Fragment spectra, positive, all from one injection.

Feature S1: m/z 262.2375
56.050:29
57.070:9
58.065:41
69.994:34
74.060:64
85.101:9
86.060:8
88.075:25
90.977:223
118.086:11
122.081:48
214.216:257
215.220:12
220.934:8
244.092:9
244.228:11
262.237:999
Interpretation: Composition C14H32NO3+; not identified further. Likely class: Organonitrogen compounds. Confidence 0.94. Retention time: 4.6 min.
Structure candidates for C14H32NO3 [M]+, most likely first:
  CCCCCCCCCC[N+](O)(CCO)CCO (in silico) 15%
  none of these 85%
Peak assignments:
  262.237 precursor
  244.228 C14H30NO2+ (loss of H2O)
  214.216 C13H28NO+ (loss of CH4O2)
  122.081 C4H12NO3+
  118.086 C5H12NO2+
  88.075 C4H10NO+
  74.060 C3H8NO+
  58.065 C3H8N+
  56.050 C3H6N+

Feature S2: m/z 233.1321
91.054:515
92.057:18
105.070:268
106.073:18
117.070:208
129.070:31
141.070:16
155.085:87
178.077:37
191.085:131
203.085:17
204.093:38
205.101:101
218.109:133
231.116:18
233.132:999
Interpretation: Composition C18H17+; not identified further. May be an in-source fragment. Confidence 1.00. Retention time: 4.7 min.
Peak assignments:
  233.132 precursor
  218.109 C17H14+•
  205.101 C16H13+ (loss of C2H4)
  191.085 C15H11+ (loss of C3H6)
  155.085 C12H11+ (loss of C6H6)
  129.070 C10H9+
  117.070 C9H9+
  105.070 C8H9+
  91.054 C7H7+

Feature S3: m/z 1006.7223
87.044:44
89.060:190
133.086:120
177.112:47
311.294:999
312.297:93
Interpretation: Likely formula C50H100O18 ([M+NH4]+, ion C50H104NO18+). Confidence 0.93. Retention time: 8.8 min.
Structure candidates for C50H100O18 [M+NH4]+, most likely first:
  CCCCCCCCCCCCCCCCCC(=O)OCCOCCOCCOCCOCCOCCOCCOCCOCCOCCOCCOCCOCCOCCOCCOCCO (in silico) 21%
  none of these 79%
Peak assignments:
  311.294 C20H39O2+
  177.112 C8H17O4+
  133.086 C6H13O3+
  89.060 C4H9O2+
  87.044 C4H7O2+

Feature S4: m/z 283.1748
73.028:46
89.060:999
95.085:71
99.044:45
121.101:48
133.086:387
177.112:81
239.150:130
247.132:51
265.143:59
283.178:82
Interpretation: Composition C12H27O7+; not identified further. Likely class: Organooxygen compounds. Confidence 1.00. Retention time: 1.2 min.
Peak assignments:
  283.178 precursor
  239.150 C10H23O6+ (loss of C2H4O)
  177.112 C8H17O4+
  133.086 C6H13O3+
  121.101 C9H13+
  99.044 C5H7O2+
  95.085 C7H11+
  89.060 C4H9O2+
  73.028 C3H5O2+

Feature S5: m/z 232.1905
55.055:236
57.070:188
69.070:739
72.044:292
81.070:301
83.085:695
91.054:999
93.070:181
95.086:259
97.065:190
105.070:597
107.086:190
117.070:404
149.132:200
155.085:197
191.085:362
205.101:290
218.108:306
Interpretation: Composition C12H26NO3+; not identified further. Confidence 1.00. Retention time: 4.6 min.
Peak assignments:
  149.132 C11H17+ (loss of CH9NO3)
  117.070 C9H9+
  107.086 C8H11+
  105.070 C8H9+
  97.065 C6H9O+
  95.086 C7H11+
  93.070 C7H9+
  91.054 C7H7+
  83.085 C6H11+
  81.070 C6H9+
  72.044 C3H6NO+
  69.070 C5H9+
  57.070 C4H9+
  55.055 C4H7+

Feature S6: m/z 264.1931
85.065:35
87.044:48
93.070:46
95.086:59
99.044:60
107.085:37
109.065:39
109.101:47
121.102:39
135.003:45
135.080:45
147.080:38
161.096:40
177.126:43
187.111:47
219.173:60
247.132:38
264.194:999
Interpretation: Composition C14H27NNaO2+; not identified further. This ion alone may not settle the call. Confidence 0.97. Retention time: 5.3 min.
Peak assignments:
  264.194 precursor
  177.126 C12H17O+ (loss of C2H10NNaO)
  135.080 C9H11O+
  121.102 C9H13+
  109.101 C8H13+
  109.065 C7H9O+
  107.085 C8H11+
  99.044 C5H7O2+
  95.086 C7H11+
  93.070 C7H9+
  87.044 C4H7O2+
  85.065 C5H9O+

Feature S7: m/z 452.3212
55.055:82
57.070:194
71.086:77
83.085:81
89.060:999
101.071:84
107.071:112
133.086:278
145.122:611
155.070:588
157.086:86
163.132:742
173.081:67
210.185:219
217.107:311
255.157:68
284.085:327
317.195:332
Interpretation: Composition C22H46NO8+; not identified further. Confidence 0.99. Retention time: 9.8 min.
Peak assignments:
  217.107 C10H17O5+
  210.185 C13H24NO+
  173.081 C8H13O4+
  163.132 C8H19O3+
  157.086 C8H13O3+
  155.070 C8H11O3+
  145.122 C8H17O2+
  133.086 C6H13O3+
  107.071 C4H11O3+
  89.060 C4H9O2+
  83.085 C6H11+
  71.086 C5H11+
  57.070 C4H9+
  55.055 C4H7+

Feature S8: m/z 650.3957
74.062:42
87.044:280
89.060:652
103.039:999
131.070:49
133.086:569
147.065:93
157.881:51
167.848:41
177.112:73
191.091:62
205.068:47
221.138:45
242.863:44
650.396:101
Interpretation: Likely formula C28H56O15 ([M+NH4]+, ion C28H60NO15+). Confidence 0.97. Retention time: 3.4 min.
Structure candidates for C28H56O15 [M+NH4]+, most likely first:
  CCOC(=O)COCCOCCOCCOCCOCCOCCOCCOCCOCCOCCOCCOCCO (in silico) 6%
  COC(=O)CCOCCOCCOCCOCCOCCOCCOCCOCCOCCOCCOCCOCCO 4%
  none of these 90%
Peak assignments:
  650.396 precursor
  221.138 C10H21O5+
  191.091 C8H15O5+
  177.112 C8H17O4+
  147.065 C6H11O4+
  133.086 C6H13O3+
  131.070 C6H11O3+
  103.039 C4H7O3+
  89.060 C4H9O2+
  87.044 C4H7O2+

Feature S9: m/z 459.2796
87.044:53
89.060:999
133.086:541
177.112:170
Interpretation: Composition C20H43O11+; not identified further. Confidence 0.99. Retention time: 3.0 min.
Peak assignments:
  177.112 C8H17O4+
  133.086 C6H13O3+
  89.060 C4H9O2+
  87.044 C4H7O2+

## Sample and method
Mass spectrometer: Q Exactive
Run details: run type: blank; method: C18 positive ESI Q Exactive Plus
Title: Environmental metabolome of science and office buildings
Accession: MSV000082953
